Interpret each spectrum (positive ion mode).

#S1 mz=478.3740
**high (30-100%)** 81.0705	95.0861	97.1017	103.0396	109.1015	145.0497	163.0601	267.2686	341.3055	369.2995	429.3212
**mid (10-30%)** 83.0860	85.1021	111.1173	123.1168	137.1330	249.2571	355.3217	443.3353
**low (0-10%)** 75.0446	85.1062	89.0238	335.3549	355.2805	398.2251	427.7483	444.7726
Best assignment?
Fragment formulas: 429.3212 C24H45O6+, 267.2686 C18H35O+, 145.0497 C6H9O4+, 109.1015 C8H13+, 95.0861 C7H11+, 81.0705 C6H9+. Ion C25H52NO7+, likely [M+NH4]+ of C25H48O7; structure open. Class: Glycerolipids. Confidence 0.99. Retention 705 s.

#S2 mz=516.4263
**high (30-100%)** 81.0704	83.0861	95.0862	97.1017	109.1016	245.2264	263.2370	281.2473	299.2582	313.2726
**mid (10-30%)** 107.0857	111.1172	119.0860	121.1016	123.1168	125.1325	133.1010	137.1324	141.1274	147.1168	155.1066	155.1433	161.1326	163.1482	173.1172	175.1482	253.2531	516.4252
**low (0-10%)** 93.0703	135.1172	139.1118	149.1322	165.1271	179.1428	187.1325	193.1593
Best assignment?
Ion C29H58NO6+, likely [M+NH4]+ of C29H54O6; structure open. Confidence 0.97. Retention 739 s.

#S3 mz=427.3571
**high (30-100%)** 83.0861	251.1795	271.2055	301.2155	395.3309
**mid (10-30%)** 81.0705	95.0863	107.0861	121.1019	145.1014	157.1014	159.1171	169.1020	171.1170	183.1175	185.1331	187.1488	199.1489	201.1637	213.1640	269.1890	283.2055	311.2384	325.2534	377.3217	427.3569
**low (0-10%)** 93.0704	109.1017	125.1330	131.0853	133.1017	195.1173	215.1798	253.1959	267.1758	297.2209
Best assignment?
Main product ions: 395.3309 C28H43O+, 325.2534 C23H33O+, 311.2384 C22H31O+, 271.2055 C19H27O+, 107.0861 C8H11+, 83.0861 C6H11+. The ion is C29H47O2+. Class: Steroids and steroid derivatives. Confidence 1.00. Retention 753 s.

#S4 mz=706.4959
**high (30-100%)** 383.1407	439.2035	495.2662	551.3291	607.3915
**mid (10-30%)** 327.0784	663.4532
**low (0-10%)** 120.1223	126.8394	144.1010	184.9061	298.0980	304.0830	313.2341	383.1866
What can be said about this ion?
Not annotated. Retention 759 s.

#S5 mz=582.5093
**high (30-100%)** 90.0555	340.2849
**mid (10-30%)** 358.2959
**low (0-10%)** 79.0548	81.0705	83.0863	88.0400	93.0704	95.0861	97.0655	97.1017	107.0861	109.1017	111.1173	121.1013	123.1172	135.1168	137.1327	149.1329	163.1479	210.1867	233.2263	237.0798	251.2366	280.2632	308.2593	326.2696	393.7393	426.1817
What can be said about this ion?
The ion is C35H68NO5+. Class: Carboxylic acids and derivatives. Confidence 1.00. Retention 769 s.

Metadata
Source given for the study: environmental samples
Acquired on: Q Exactive
Preparation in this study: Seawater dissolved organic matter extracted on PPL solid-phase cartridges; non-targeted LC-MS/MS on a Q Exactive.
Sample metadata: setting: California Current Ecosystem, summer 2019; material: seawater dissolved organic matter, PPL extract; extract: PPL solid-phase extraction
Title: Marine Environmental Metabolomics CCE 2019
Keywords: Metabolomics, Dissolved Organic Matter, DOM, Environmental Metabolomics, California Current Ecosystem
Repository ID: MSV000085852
